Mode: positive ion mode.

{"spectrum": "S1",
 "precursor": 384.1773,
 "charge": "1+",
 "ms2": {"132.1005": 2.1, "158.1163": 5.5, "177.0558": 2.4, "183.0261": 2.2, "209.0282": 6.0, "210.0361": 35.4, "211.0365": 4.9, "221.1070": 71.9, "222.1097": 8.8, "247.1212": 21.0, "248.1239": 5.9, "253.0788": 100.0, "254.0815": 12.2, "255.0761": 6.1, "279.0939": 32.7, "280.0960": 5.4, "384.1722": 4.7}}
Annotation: [M+H]+ of C21H25N3O2S: Quetiapine, OCCOCCN1CCN(C2=Nc3ccccc3Sc3ccccc32)CC1. Likely class: Benzothiazepines. It comes off at 219 s.
Ranked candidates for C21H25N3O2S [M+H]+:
Quetiapine, OCCOCCN1CCN(C2=Nc3ccccc3Sc3ccccc32)CC1, p=92%
not listed, p=8%
Assigned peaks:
384.1722 C21H26N3O2S+ precursor
279.0939 C17H15N2S+ (C4H11NO2 lost)
253.0788 C15H13N2S+ (C6H13NO2 lost)
247.1212 C17H15N2+ (C4H11NO2S lost)
221.1070 C15H13N2+ (C6H13NO2S lost)
210.0361 C13H8NS+ (*C1=Nc2ccccc2Sc2ccccc21)
158.1163 C8H16NO2+

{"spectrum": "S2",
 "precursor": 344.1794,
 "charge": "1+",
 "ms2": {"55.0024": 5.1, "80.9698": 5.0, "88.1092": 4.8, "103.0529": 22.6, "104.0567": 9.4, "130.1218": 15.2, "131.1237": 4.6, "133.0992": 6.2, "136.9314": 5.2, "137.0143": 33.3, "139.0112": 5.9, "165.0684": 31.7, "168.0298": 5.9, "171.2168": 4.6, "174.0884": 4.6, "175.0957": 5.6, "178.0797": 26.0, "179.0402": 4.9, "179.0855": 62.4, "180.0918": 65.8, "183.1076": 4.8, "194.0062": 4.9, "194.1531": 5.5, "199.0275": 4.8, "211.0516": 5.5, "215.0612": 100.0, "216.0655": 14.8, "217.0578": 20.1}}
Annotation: Clemastine, CN1CCCC1CCOC(C)(c1ccccc1)c1ccc(Cl)cc1 or a close isomer (C21H26ClNO, [M+H]+). It comes off at 270 s.
Ranked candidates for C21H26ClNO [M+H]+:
Clemastine, CN1CCCC1CCOC(C)(c1ccccc1)c1ccc(Cl)cc1, p=28%
not listed, p=72%
Assigned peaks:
215.0612 C14H12Cl+ (C7H15NO lost)
194.1531 C12H20NO+ (C9H7Cl lost)
179.0855 C14H11+ (C7H16ClNO lost)
165.0684 C13H9+ (C8H18ClNO lost)
137.0143 C8H6Cl+
133.0992 C10H13+
130.1218 C7H16NO+
103.0529 C8H7+

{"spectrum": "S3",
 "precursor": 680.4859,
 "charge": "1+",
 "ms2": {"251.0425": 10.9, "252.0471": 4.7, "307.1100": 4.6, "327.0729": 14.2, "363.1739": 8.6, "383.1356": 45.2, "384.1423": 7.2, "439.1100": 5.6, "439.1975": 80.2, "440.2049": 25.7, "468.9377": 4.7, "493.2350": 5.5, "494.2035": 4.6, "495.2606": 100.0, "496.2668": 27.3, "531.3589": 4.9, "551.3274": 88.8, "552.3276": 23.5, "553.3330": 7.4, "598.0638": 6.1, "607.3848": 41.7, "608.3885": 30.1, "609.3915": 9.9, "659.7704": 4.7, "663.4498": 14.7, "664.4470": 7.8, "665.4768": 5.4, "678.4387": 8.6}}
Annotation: The ion is C42H67NO4P+. It comes off at 485 s.
Assigned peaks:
664.4470 C41H63NO4P+ (CH4 lost)
663.4498 C42H64O4P+ (NH3 lost)
608.3885 C37H55NO4P+ (C5H12 lost)
607.3848 C38H56O4P+ (C4H11N lost)
552.3276 C33H47NO4P+ (C9H20 lost)
551.3274 C34H48O4P+ (C8H19N lost)
531.3589 C32H52O4P+ (C10H15N lost)
495.2606 C30H40O4P+ (C12H27N lost)
439.1975 C26H32O4P+
383.1356 C22H24O4P+

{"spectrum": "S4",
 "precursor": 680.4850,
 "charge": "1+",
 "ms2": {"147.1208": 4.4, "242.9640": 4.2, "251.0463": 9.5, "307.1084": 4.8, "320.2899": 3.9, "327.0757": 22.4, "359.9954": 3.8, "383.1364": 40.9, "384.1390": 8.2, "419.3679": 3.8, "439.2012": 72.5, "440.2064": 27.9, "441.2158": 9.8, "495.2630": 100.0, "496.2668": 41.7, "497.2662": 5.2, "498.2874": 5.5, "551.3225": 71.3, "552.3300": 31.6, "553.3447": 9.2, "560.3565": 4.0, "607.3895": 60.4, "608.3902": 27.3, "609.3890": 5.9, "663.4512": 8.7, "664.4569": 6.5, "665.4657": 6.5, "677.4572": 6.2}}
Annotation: The ion is C42H67NO4P+. It comes off at 487 s.
Assigned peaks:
663.4512 C42H64O4P+ (NH3 lost)
607.3895 C38H56O4P+ (C4H11N lost)
553.3447 C34H50O4P+ (C8H17N lost)
551.3225 C34H48O4P+ (C8H19N lost)
495.2630 C30H40O4P+ (C12H27N lost)
441.2158 C26H34O4P+
439.2012 C26H32O4P+
383.1364 C22H24O4P+

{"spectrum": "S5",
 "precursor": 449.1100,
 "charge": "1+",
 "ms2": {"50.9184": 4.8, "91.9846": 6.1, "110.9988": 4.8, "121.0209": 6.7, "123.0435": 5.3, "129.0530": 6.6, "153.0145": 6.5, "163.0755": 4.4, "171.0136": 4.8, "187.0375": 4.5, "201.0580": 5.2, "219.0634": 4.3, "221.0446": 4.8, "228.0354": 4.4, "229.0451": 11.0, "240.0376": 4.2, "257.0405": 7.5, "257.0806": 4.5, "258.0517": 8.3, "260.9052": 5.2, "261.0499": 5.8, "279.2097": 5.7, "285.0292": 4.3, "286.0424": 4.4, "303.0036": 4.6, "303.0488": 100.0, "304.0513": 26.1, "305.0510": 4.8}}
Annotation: The ion is C21H21O11+. It comes off at 207 s.
Assigned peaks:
305.0510 C11H13O10+ (C10H8O lost)
303.0488 C15H11O7+ (C6H10O4 lost)
257.0806 C15H13O4+ (C6H8O7 lost)
221.0446 C11H9O5+
219.0634 C12H11O4+
201.0580 C5H13O8+
187.0375 C11H7O3+
171.0136 C3H7O8+
163.0755 C10H11O2+
129.0530 C6H9O3+
123.0435 C7H7O2+

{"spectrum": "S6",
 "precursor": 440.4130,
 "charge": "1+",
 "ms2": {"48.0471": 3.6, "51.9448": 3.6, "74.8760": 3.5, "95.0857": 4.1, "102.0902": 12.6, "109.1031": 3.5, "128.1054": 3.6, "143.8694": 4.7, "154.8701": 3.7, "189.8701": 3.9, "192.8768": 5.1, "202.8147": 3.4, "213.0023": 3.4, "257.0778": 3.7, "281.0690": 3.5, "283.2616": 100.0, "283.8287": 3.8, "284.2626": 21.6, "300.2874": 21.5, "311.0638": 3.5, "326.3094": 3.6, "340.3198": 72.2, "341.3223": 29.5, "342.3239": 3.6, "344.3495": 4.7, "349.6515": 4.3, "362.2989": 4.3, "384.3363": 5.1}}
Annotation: C27H54NO3+; most likely C27H53NO3 as [M+H]+. No structure assigned. It comes off at 358 s.
Ranked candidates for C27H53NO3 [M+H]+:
CCCCCCCCCCCCCCCC(=O)OCCN1C(C)(C)CC(O)CC1(C)C (in silico), p=21%
not listed, p=79%
Assigned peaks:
344.3495 C21H46NO2+ (C6H8O lost)
340.3198 C21H42NO2+ (C6H12O lost)
300.2874 C18H38NO2+ (C9H16O lost)
283.2616 C18H35O2+ (C9H19NO lost)
102.0902 C5H12NO+
95.0857 C7H11+

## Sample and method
Instrument: maXis
Sample metadata: run type: standard; extract: methanol; dose: 10 µM
Data set: NIH Pharmacologically Active Library
Accession: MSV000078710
